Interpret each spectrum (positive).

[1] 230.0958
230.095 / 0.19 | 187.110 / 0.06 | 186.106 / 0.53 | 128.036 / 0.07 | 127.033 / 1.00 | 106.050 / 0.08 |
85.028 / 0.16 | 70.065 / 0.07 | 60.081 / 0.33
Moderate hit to Ergothioneine, [N+](C)(C)(C)C(Cc1c[nH]c(=S)[nH]1)C(=O)[O-]; C9H15N3O2S as [M+H]+. The formula is firmer than the structure. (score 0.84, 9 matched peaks). tR 0.4 min.
Peaks: 60.081 = C3H10N+ (C6H6N2O2S lost) | 127.033 = C5H7N2S+ (C4H9NO2 lost) | 186.106 = C8H16N3S+ (CO2 lost) | 230.095 = C9H16N3O2S+ (precursor)

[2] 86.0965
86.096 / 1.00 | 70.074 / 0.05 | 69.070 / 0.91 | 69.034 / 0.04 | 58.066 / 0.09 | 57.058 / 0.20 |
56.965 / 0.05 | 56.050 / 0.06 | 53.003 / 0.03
Composition C5H12N+; not identified further. tR 0.4 min.
Peaks: 56.050 = C3H6N+ (C2H6 lost) | 58.066 = C3H8N+ (C2H4 lost) | 69.070 = C5H9+ (NH3 lost) | 86.096 = C5H12N+ (precursor)

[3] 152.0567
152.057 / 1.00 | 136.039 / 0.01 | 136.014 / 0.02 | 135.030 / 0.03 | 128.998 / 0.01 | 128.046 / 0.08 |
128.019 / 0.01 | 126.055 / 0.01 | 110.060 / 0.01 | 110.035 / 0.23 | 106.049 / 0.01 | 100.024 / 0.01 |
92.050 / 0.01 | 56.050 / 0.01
Composition C5H6N5O+; not identified further. tR 0.5 min.
Peaks: 56.050 = C3H6N+ (C2N4O lost) | 110.035 = C4H4N3O+ (CH2N2 lost) | 135.030 = C5H3N4O+ (NH3 lost) | 152.057 = C5H6N5O+ (precursor)

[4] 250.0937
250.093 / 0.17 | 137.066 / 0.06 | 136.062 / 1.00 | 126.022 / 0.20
Composition C10H12N5O3+; not identified further. tR 0.6 min.
Peaks: 136.062 = C5H6N5+ (C5H6O3 lost) | 250.093 = C10H12N5O3+ (precursor)
Chance of each structure: 0.30 Adenosine, Nc1ncnc2c1ncn2C1OC(CO)C(O)C1O as [M+H-H2O]+ | 0.07 Nc1ncnc2c1ncn2C1OC(CO)=CC1O as [M+H]+ | 0.05 5-(6-aminopurin-9-yl)-3-hydroxyoxolane-2-carbaldehyde, Nc1ncnc2c1ncn2C1CC(O)C(C=O)O1 as [M+H]+ | 0.58 other

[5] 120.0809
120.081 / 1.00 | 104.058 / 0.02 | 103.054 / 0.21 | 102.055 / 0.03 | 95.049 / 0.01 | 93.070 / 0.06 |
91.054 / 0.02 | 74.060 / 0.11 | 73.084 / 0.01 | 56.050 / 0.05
Composition C8H10N+; not identified further. tR 0.6 min.
Peaks: 56.050 = C3H6N+ (C5H4 lost) | 91.054 = C7H7+ (CH3N lost) | 93.070 = C7H9+ (HCN lost) | 103.054 = C8H7+ (NH3 lost) | 120.081 = C8H10N+ (precursor)

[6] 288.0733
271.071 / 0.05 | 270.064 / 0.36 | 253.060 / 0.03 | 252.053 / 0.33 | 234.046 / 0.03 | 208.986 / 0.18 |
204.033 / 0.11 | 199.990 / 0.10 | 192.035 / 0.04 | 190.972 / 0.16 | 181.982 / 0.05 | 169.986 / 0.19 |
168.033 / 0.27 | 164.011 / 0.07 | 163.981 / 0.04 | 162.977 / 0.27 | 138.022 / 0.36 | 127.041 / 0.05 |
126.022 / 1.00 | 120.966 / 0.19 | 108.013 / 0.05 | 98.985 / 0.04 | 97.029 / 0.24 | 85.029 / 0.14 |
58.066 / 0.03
C8H18NO8S+; most likely C8H17NO8S as [M+H]+. No structure assigned. tR 0.7 min.
Peaks: 85.029 = C4H5O2+ | 97.029 = C5H5O2+ (C3H13NO6S lost) | 126.022 = C2H8NO3S+ (C6H10O5 lost) | 138.022 = C3H8NO3S+ (C5H10O5 lost) | 168.033 = C4H10NO4S+ (C4H8O4 lost) | 204.033 = C7H10NO4S+ (CH8O4 lost) | 252.053 = C8H14NO6S+ (2 H2O lost) | 270.064 = C8H16NO7S+ (H2O lost)
Chance of each structure for C8H17NO8S [M+H]+: 0.24 O=C(CNCCS(=O)(=O)O)C(O)C(O)C(O)CO | 0.12 O=CC(NCCS(=O)(=O)O)C(O)C(O)C(O)CO (in silico) | 0.64 other

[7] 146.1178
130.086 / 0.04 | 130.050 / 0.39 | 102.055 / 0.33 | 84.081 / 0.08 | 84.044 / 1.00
Composition C7H16NO2+; not identified further. tR 0.8 min.
Peaks: 84.044 = C4H6NO+ (C3H10O lost) | 84.081 = C5H10N+ (C2H6O2 lost) | 102.055 = C4H8NO2+ (C3H8 lost)

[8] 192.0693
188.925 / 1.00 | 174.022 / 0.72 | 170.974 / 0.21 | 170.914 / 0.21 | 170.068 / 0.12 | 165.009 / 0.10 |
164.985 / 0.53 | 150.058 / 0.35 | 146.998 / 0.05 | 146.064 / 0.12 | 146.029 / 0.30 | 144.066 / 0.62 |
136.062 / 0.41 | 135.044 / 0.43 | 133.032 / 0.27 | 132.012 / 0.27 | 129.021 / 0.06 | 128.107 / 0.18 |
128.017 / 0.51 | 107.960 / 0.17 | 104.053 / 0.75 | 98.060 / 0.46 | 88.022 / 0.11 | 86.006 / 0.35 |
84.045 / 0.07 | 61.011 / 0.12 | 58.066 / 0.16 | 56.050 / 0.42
Putatively N-acetyl-dl-methionine (C7H13NO3S, [M+H]+): CSCCC(NC(C)=O)C(=O)O. tR 0.9 min.
Peaks: 56.050 = C3H6N+ (C4H8O3S lost) | 58.066 = C3H8N+ (C4H6O3S lost) | 61.011 = C2H5S+ (C5H9NO3 lost) | 86.006 = C3H4NS+ (C4H10O3 lost) | 88.022 = C3H6NS+ (C4H8O3 lost) | 98.060 = C5H8NO+ (C2H6O2S lost) | 104.053 = C4H10NS+ (C3H4O3 lost) | 128.017 = C5H6NOS+ (C2H8O2 lost) | 128.107 = C7H14NO+ (O2S lost) | 132.012 = C4H6NO2S+ (C3H8O lost) | 133.032 = C5H9O2S+ (piece *C(CCSC)C(=O)O) | 144.066 = C6H10NO3+ (CH4S lost) | 146.064 = C6H12NOS+ (CH2O2 lost) | 150.058 = C5H12NO2S+ (C2H2O lost)

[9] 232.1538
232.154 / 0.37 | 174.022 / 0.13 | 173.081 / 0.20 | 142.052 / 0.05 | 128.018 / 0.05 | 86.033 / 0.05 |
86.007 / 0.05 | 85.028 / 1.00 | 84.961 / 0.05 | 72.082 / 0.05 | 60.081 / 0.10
[M+H]+ of CAR 4:0, C11H21NO4 (rule-based lipid annotation). tR 1.2 min.
Peaks: 60.081 = C3H10N+ (C8H12O4 lost) | 72.082 = C4H10N+ (C7H12O4 lost) | 85.028 = C4H5O2+ (C7H17NO2 lost) | 173.081 = C8H13O4+ (C3H9N lost) | 232.154 = C11H22NO4+ (precursor)

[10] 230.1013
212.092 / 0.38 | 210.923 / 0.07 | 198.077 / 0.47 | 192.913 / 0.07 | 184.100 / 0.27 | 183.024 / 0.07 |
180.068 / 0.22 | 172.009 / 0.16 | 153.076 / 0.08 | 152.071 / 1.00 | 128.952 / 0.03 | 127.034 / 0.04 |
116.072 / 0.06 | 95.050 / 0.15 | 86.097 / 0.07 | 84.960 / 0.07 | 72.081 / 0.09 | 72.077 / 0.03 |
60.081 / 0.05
C10H16NO5+; most likely C10H15NO5 as [M+H]+. No structure assigned. tR 1.7 min.
Peaks: 60.081 = C3H10N+ (C7H6O5 lost) | 72.081 = C4H10N+ (C6H6O5 lost) | 86.097 = C5H12N+ (C5H4O5 lost) | 95.050 = C6H7O+ (C4H9NO4 lost) | 116.072 = C5H10NO2+ (C5H6O3 lost) | 152.071 = C8H10NO2+ (C2H6O3 lost) | 198.077 = C9H12NO4+ (CH4O lost) | 212.092 = C10H14NO4+ (H2O lost)

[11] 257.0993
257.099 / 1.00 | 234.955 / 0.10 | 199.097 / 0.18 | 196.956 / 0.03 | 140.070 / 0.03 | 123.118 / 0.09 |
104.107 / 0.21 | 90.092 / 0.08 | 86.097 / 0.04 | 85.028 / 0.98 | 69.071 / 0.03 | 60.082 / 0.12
C10H18NaO6+; most likely C10H18O6 as [M+Na]+. No structure assigned. This ion alone may not settle the call. tR 1.9 min.
Peaks: 85.028 = C4H5O2+ (C6H13NaO4 lost) | 199.097 = C10H15O4+ (H3NaO2 lost) | 257.099 = C10H18NaO6+ (precursor)

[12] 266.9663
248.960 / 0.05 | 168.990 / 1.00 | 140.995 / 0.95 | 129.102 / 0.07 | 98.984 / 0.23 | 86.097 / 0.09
C3H9O10P2+; most likely C3H8O10P2 as [M+H]+. No structure assigned. tR 2.0 min.
Peaks: 98.984 = H4O4P+ (C3H5O6P lost) | 140.995 = C2H6O5P+ (CH3O5P lost) | 168.990 = C3H6O6P+ (H3PO4 lost)
Chance of each structure for C3H8O10P2 [M+H]+: 0.50 1,3-Bisphosphoglyceric acid, O=C(OP(=O)(O)O)C(O)COP(=O)(O)O | 0.23 2,3-Bisphosphoglyceric acid, O=C(O)C(COP(=O)(O)O)OP(=O)(O)O | 0.08 phosphono 3-hydroxy-2-phosphonooxypropanoate, O=C(OP(=O)(O)O)C(CO)OP(=O)(O)O | 0.19 other

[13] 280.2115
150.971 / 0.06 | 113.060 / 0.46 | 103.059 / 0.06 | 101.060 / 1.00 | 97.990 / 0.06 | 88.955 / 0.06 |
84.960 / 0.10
C13H30NO5+; most likely C13H26O5 as [M+NH4]+. No structure assigned. tR 2.7 min.
Peaks: 101.060 = C5H9O2+ (C8H21NO3 lost) | 113.060 = C6H9O2+ (C7H21NO3 lost)

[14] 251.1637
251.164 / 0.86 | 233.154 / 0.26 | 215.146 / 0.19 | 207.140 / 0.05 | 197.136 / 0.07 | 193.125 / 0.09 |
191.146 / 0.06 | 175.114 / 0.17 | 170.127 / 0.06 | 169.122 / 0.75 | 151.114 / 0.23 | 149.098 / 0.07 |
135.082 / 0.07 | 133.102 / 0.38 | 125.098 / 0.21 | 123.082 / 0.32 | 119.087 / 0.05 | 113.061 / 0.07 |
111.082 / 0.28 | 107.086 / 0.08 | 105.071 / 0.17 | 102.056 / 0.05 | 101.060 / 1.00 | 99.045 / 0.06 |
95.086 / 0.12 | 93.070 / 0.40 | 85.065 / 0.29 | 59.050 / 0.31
Composition C15H23O3+; not identified further. tR 2.7 min.
Peaks: 59.050 = C3H7O+ (C12H16O2 lost) | 85.065 = C5H9O+ (C10H14O2 lost) | 93.070 = C7H9+ (C8H14O3 lost) | 95.086 = C7H11+ (C8H12O3 lost) | 99.045 = C5H7O2+ (C10H16O lost) | 101.060 = C5H9O2+ (C10H14O lost) | 107.086 = C8H11+ (C7H12O3 lost) | 113.061 = C6H9O2+ (C9H14O lost) | 133.102 = C10H13+ (C5H10O3 lost) | 169.122 = C10H17O2+ (C5H6O lost) | 233.154 = C15H21O2+ (H2O lost) | 251.164 = C15H23O3+ (precursor)

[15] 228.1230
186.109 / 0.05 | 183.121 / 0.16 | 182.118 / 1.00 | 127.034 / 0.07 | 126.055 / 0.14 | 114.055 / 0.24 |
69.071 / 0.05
C11H18NO4+; most likely C11H17NO4 as [M+H]+. No structure assigned. Class: Carboxylic acids and derivatives. tR 2.8 min.
Peaks: 69.071 = C5H9+ (C6H9NO4 lost) | 114.055 = C5H8NO2+ (C6H10O2 lost) | 126.055 = C6H8NO2+ (C5H10O2 lost) | 182.118 = C10H16NO2+ (CH2O2 lost)
Chance of each structure for C11H17NO4 [M+H]+: 0.15 2-(2,6-dioxopiperidin-1-yl)-4-methylpentanoic acid, CC(C)CC(C(=O)O)N1C(=O)CCCC1=O | 0.14 2-(2,6-dioxopiperidin-1-yl)-3-methylpentanoic acid, CCC(C)C(C(=O)O)N1C(=O)CCCC1=O | 0.08 2-(2,6-dioxopiperidin-1-yl)hexanoic acid, CCCCC(C(=O)O)N1C(=O)CCCC1=O | 0.63 other

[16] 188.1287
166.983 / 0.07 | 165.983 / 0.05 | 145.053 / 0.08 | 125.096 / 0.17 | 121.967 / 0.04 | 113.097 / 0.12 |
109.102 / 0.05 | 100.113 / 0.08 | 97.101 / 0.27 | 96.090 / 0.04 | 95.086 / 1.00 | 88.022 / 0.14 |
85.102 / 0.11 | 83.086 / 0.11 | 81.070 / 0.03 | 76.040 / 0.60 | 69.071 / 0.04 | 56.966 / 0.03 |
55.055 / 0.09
C9H18NO3+; most likely C9H17NO3 as [M+H]+. No structure assigned. Class: Carboxylic acids and derivatives. tR 2.8 min.
Peaks: 55.055 = C4H7+ (C5H11NO3 lost) | 76.040 = C2H6NO2+ (C7H12O lost) | 83.086 = C6H11+ (C3H7NO3 lost) | 85.102 = C6H13+ (C3H5NO3 lost) | 95.086 = C7H11+ (C2H7NO3 lost) | 97.101 = C7H13+ (C2H5NO3 lost) | 100.113 = C6H14N+ (C3H4O3 lost) | 109.102 = C8H13+ (CH5NO3 lost) | 125.096 = C8H13O+ (CH5NO2 lost)
Chance of each structure for C9H17NO3 [M+H]+: 0.45 N-Heptanoylglycine, CCCCCCC(=O)NCC(=O)O | 0.14 4-methylhexanoylglycine, CCC(C)CCC(=O)NCC(=O)O | 0.04 CC(C)CCCC(=O)NCC(=O)O (in silico) | 0.37 other

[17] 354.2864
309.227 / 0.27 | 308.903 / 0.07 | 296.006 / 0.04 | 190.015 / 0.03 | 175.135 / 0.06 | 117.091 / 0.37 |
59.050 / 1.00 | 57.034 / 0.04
C17H40NO6+; most likely C17H36O6 as [M+NH4]+. No structure assigned. Class: Organooxygen compounds. tR 2.9 min.
Peaks: 59.050 = C3H7O+ | 117.091 = C6H13O2+ | 309.227 = C15H33O6+ (C2H7N lost)
Chance of each structure for C17H36O6 [M+NH4]+: 0.46 CCOCC(C)OCC(C)OCC(C)OCC(C)OCC(C)O | 0.29 CCOC(C)COC(C)COC(C)COC(C)COC(C)CO | 0.25 other

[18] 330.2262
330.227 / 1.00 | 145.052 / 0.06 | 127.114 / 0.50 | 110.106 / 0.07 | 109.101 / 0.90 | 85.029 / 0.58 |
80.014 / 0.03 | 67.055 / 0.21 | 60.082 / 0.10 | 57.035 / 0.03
Fragments are those of a acylcarnitine. Mass fits CAR 10:1;O, C17H31NO5, as [M+H]+. The places of the oxygens and of any double bond are not determined. tR 3.0 min.
Peaks: 60.082 = C3H10N+ | 67.055 = C5H7+ | 85.029 = C4H5O2+ | 109.101 = C8H13+ | 330.227 = C17H32NO5+ (precursor)

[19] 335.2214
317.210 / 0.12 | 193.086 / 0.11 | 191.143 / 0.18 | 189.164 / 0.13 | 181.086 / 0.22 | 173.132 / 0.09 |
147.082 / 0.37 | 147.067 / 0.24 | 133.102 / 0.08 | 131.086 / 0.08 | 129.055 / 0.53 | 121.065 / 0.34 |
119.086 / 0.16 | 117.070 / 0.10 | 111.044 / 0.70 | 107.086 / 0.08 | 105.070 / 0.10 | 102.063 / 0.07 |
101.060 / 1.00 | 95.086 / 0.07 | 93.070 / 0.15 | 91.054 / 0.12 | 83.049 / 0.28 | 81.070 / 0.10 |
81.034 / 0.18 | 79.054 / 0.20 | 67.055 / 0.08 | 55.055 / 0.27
Level 3: related to the [M+H]+ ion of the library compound, CCC=CCC(O)C=CC1C(O)CC2OC(=CCCCC(=O)O)CC21, with -O (-15.9949 Da). Ion C20H31O4+, neutral C20H30O4. The scaffold is a hypothesis. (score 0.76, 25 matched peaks). tR 3.4 min.
Peaks: 55.055 = C4H7+ | 67.055 = C5H7+ | 79.054 = C6H7+ | 81.070 = C6H9+ | 83.049 = C5H7O+ | 91.054 = C7H7+ | 93.070 = C7H9+ | 95.086 = C7H11+ | 101.060 = C5H9O2+ | 105.070 = C8H9+ | 107.086 = C8H11+ | 111.044 = C6H7O2+ | 117.070 = C9H9+ | 119.086 = C9H11+ | 121.065 = C8H9O+ | 129.055 = C6H9O3+ | 131.086 = C10H11+ | 181.086 = C10H13O3+ (C10H18O lost) | 317.210 = C20H29O3+ (H2O lost)

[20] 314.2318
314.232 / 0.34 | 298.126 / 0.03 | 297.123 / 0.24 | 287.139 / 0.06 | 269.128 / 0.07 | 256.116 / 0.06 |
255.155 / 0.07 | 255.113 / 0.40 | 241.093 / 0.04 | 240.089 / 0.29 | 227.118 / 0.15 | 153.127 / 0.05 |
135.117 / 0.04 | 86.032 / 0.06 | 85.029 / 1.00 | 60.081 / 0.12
Composition C17H32NO4+; not identified further. Class: Fatty Acyls. tR 3.8 min.
Peaks: 60.081 = C3H10N+ | 85.029 = C4H5O2+ | 135.117 = C10H15+ (C7H17NO4 lost) | 153.127 = C10H17O+ (C7H15NO3 lost) | 314.232 = C17H32NO4+ (precursor)

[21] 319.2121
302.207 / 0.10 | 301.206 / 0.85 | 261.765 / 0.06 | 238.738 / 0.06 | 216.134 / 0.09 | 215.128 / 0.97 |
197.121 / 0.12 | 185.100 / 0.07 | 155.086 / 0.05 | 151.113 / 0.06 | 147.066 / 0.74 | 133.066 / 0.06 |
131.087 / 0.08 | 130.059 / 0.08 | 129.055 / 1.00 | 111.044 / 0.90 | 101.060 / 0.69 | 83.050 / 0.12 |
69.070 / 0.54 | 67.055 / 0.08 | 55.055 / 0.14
C16H31O6+; most likely C16H30O6 as [M+H]+. No structure assigned. Class: Fatty Acyls. tR 3.8 min.
Peaks: 55.055 = C4H7+ | 67.055 = C5H7+ | 69.070 = C5H9+ | 83.050 = C5H7O+ | 101.060 = C5H9O2+ | 111.044 = C6H7O2+ | 129.055 = C6H9O3+ (C10H22O3 lost) | 147.066 = C6H11O4+ (C10H20O2 lost) | 155.086 = C12H11+ (C4H20O6 lost) | 215.128 = C11H19O4+ (C5H12O2 lost)
Chance of each structure for C16H30O6 [M+H]+: 0.21 bis(3-hydroxy-2,2-dimethylpropyl) hexanedioate, CC(C)(CO)COC(=O)CCCCC(=O)OCC(C)(C)CO | 0.05 bis(5-hydroxypentyl) hexanedioate, O=C(CCCCC(=O)OCCCCCO)OCCCCCO | 0.74 other

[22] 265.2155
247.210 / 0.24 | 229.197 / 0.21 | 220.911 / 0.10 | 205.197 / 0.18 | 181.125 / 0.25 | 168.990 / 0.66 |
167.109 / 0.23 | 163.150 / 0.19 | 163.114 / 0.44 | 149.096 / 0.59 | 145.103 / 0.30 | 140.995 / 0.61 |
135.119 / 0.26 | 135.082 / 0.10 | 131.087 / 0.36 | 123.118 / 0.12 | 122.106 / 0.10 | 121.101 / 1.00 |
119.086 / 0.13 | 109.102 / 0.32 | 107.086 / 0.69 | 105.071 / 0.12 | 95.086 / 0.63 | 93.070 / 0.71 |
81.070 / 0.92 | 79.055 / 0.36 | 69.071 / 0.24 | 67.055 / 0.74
Composition C17H29O2+; not identified further. Class: Fatty Acyls. tR 3.9 min.
Peaks: 67.055 = C5H7+ (C12H22O2 lost) | 69.071 = C5H9+ (C12H20O2 lost) | 79.055 = C6H7+ (C11H22O2 lost) | 81.070 = C6H9+ (C11H20O2 lost) | 93.070 = C7H9+ (C10H20O2 lost) | 95.086 = C7H11+ (C10H18O2 lost) | 105.071 = C8H9+ (C9H20O2 lost) | 107.086 = C8H11+ (C9H18O2 lost) | 119.086 = C9H11+ (C8H18O2 lost) | 121.101 = C9H13+ (C8H16O2 lost) | 149.096 = C10H13O+ (C7H16O lost) | 229.197 = C17H25+ (2 H2O lost)

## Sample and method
Species: Mus musculus
MS platform: Q-Exactive
Preparation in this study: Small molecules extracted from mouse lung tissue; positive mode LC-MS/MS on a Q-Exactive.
Sample: setting: In chamber; material: lung tissue; latitude and longitude as deposited: 32.84 N, 117.26 W; treatment: intermittent hypoxia/hypercapnia (IHH); time: 6 weeks; medium: high-fat diet; genotype: LDLR knockout; method: positive mode LC-MS/MS, Q-Exactive
Dataset: Mouse Lung Tissue Extract
Keywords: Mouse, Lung
